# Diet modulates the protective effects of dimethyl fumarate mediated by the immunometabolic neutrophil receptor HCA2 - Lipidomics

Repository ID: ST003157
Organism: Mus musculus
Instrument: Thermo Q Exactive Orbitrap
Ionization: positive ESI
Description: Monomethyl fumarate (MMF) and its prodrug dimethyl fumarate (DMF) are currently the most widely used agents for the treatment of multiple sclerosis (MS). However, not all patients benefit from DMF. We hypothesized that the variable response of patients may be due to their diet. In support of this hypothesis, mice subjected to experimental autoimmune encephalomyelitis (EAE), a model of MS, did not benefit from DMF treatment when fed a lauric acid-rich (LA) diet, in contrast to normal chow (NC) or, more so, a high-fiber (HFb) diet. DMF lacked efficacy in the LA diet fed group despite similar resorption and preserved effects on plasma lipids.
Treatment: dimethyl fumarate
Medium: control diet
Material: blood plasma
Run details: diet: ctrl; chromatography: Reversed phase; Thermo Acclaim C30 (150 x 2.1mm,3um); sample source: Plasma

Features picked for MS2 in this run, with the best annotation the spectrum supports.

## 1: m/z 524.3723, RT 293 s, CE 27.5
Masse 524.3701 Int. 8 precursor
Masse 506.3613 Int. 6 C26H53NO6P+ (loss of H2O)
Masse 184.0739 Int. 100 C5H15NO4P+
Masse 104.1073 Int. 79 C5H14NO+
Masse 89.0597 Int. 4
Masse 86.0967 Int. 7 C5H12N+
What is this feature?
Fragments are those of a lysophosphatidylcholine. Mass fits LPC 18:0, C26H54NO7P, as [M+H]+. Branching and the place of the chain on the backbone are not determined.

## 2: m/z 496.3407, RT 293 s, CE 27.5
Masse 496.3426 Int. 8 precursor
Masse 478.3328 Int. 4 C24H49NO6P+ (loss of H2O)
Masse 184.0738 Int. 100 C5H15NO4P+
Masse 104.1073 Int. 59 C5H14NO+
Masse 91.9510 Int. 4
Masse 86.0971 Int. 7 C5H12N+
Annotation?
[M+H]+ of LPC 16:0, C24H50NO7P (rule-based lipid annotation).

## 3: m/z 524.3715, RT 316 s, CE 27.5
Masse 524.3742 Int. 9 precursor
Masse 506.3619 Int. 7 C26H53NO6P+ (loss of H2O)
Masse 184.0740 Int. 100 C5H15NO4P+
Masse 104.1074 Int. 65 C5H14NO+
Masse 86.0967 Int. 6 C5H12N+
Which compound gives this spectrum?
[M+H]+ of LPC 18:0, C26H54NO7P (rule-based lipid annotation).

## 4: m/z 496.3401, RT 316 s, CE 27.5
Masse 496.3385 Int. 10 precursor
Masse 478.3277 Int. 5 C24H49NO6P+ (loss of H2O)
Masse 313.2746 Int. 3
Masse 184.0740 Int. 100 C5H15NO4P+
Masse 104.1073 Int. 63 C5H14NO+
Masse 91.9495 Int. 12
Masse 86.0967 Int. 10 C5H12N+
Annotation?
LPC 16:0, C24H50NO7P, [M+H]+; lysophosphatidylcholine by its class-specific fragments.

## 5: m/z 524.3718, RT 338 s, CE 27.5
Masse 524.3704 Int. 13 precursor
Masse 506.3618 Int. 7 C26H53NO6P+ (loss of H2O)
Masse 184.0740 Int. 100 C5H15NO4P+
Masse 104.1073 Int. 59 C5H14NO+
Masse 91.9527 Int. 4
Masse 86.0968 Int. 5 C5H12N+
Annotation?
[M+H]+ of LPC 18:0, C26H54NO7P (rule-based lipid annotation).

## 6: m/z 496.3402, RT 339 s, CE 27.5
Masse 496.3416 Int. 9 precursor
Masse 478.3300 Int. 4 C24H49NO6P+ (loss of H2O)
Masse 184.0739 Int. 100 C5H15NO4P+
Masse 104.1073 Int. 64 C5H14NO+
Masse 91.9549 Int. 9
Masse 91.9486 Int. 10
Masse 86.0966 Int. 9 C5H12N+
What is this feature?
[M+H]+ of LPC 16:0, C24H50NO7P (rule-based lipid annotation).

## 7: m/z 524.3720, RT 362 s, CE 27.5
Masse 524.3737 Int. 9 precursor
Masse 411.3672 Int. 3
Masse 184.0740 Int. 100 C5H15NO4P+
Masse 104.1074 Int. 67 C5H14NO+
Masse 91.9544 Int. 5
Masse 91.9483 Int. 6
Masse 86.0970 Int. 6 C5H12N+
What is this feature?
lysophosphatidylcholine; LPC 18:0; C26H54NO7P; [M+H]+.

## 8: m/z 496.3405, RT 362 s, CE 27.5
Masse 496.3417 Int. 9 precursor
Masse 478.3263 Int. 7
Masse 225.8547 Int. 4
Masse 214.2215 Int. 4
Masse 184.0739 Int. 100 C5H15NO4P+
Masse 104.1074 Int. 67 C5H14NO+
Masse 91.9520 Int. 19
Masse 91.8615 Int. 5
Masse 86.0967 Int. 6 C5H12N+
Masse 83.9586 Int. 5
Masse 63.9215 Int. 4
What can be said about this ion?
Level 3: LPC 16:0 | C24H50NO7P | [M+H]+.

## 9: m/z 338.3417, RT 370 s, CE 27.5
Masse 338.3410 Int. 100 precursor
Masse 321.3173 Int. 38 C22H41O+ (loss of NH3)
Masse 318.8002 Int. 14
Masse 303.3073 Int. 53 C22H39+ (loss of H2O + NH3)
Masse 290.0483 Int. 12
Masse 163.1497 Int. 11 C12H19+
Masse 149.1334 Int. 36 C11H17+
Masse 135.1176 Int. 25 C10H15+
Masse 128.1079 Int. 15 C7H14NO+
Masse 125.0969 Int. 17 C8H13O+
Masse 123.1184 Int. 14
Masse 114.0923 Int. 27 C6H12NO+
Masse 111.1497 Int. 12
Masse 111.1176 Int. 35 C8H15+
Masse 111.0815 Int. 14 C7H11O+
Masse 109.1023 Int. 38 C8H13+
Masse 100.0760 Int. 20 C5H10NO+
Masse 97.1016 Int. 78 C7H13+
Masse 97.0654 Int. 13 C6H9O+
Masse 95.0863 Int. 35 C7H11+
Masse 91.9495 Int. 40
Masse 85.1018 Int. 26 C6H13+
Masse 83.0858 Int. 56 C6H11+
Masse 81.0705 Int. 24 C6H9+
Masse 71.0860 Int. 37 C5H11+
Masse 69.0704 Int. 42 C5H9+
Masse 57.0706 Int. 46 C4H9+
Annotation?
Level 3: C22H43NO | [M+H]+ | FA 22:1 amide or isomer. The chain is known only by its carbons and double bonds.

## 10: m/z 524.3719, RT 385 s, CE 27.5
Masse 524.3731 Int. 9 precursor
Masse 514.0968 Int. 4
Masse 506.3641 Int. 11 C26H53NO6P+ (loss of H2O)
Masse 483.0986 Int. 4
Masse 230.7678 Int. 4
Masse 184.0740 Int. 100 C5H15NO4P+
Masse 161.1038 Int. 4
Masse 104.1074 Int. 62 C5H14NO+
Masse 91.9500 Int. 15
Masse 86.0968 Int. 10 C5H12N+
Identity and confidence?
lysophosphatidylcholine; LPC 18:0; C26H54NO7P; [M+H]+. Branching and the place of the chain on the backbone are not determined.

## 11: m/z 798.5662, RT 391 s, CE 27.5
Masse 184.0740 Int. 100 C5H15NO4P+
Masse 89.0601 Int. 4
Masse 86.0969 Int. 4
Identity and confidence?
Lipid PC 36:4;O (C44H80NO9P, [M+H]+); chains and positions are not fixed.

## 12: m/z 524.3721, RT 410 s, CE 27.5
Masse 524.3731 Int. 8 precursor
Masse 509.7878 Int. 5
Masse 506.3631 Int. 9 C26H53NO6P+ (loss of H2O)
Masse 402.7088 Int. 5
Masse 218.8195 Int. 4
Masse 184.0740 Int. 100 C5H15NO4P+
Masse 104.1073 Int. 58 C5H14NO+
Masse 94.0815 Int. 4
Masse 91.9513 Int. 13
Masse 53.9920 Int. 3
Which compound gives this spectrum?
LPC 18:0, C26H54NO7P, [M+H]+; lysophosphatidylcholine by its class-specific fragments.

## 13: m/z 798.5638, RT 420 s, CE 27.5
Masse 779.3137 Int. 4
Masse 634.0288 Int. 3
Masse 184.0739 Int. 100 C5H15NO4P+
Masse 91.9544 Int. 4
Masse 91.9485 Int. 4
Masse 89.0601 Int. 3
Masse 86.0967 Int. 3
Best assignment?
Lipid PC 36:4;O (C44H80NO9P, [M+H]+); chains and positions are not fixed.

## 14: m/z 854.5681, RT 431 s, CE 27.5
Masse 186.0783 Int. 7
Masse 185.0777 Int. 19
Masse 184.0740 Int. 100 C5H15NO4P+
Masse 91.9530 Int. 3
Masse 86.0967 Int. 4 C5H12N+
Best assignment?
Level 3: PC 42:10 | C50H80NO8P | [M+H]+. Sum composition; the individual chains are not resolved.

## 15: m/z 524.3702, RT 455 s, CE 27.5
Masse 524.3738 Int. 7 precursor
Masse 386.2959 Int. 7
Masse 184.0743 Int. 100 C5H15NO4P+
Masse 104.1074 Int. 50 C5H14NO+
Masse 91.9500 Int. 11
Masse 82.9156 Int. 6
Masse 73.9065 Int. 6
Masse 50.9498 Int. 6
What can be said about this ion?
Fragments are those of a lysophosphatidylcholine. Mass fits LPC 18:0, C26H54NO7P, as [M+H]+. The spectrum gives chain length, not branching or attachment site.

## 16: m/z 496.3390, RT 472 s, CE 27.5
Masse 286.3033 Int. 9
Masse 184.0741 Int. 100 C5H15NO4P+
Masse 112.0488 Int. 8
Masse 104.1074 Int. 49 C5H14NO+
Masse 91.9525 Int. 23
Best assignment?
LPC 16:0, C24H50NO7P, [M+H]+; lysophosphatidylcholine by its class-specific fragments.

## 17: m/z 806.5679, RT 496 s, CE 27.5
Masse 184.0741 Int. 100 C5H15NO4P+
Masse 86.0968 Int. 4 C5H12N+
What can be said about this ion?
PC 38:6, C46H80NO8P, [M+H]+; phosphatidylcholine by its class-specific fragments. Only the total of carbons and double bonds is known.

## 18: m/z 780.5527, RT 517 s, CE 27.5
Masse 184.0740 Int. 100 C5H15NO4P+
Masse 91.9510 Int. 7
Masse 86.0968 Int. 4
What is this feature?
[M+H]+ of PC 36:5, C44H78NO8P (rule-based lipid annotation).
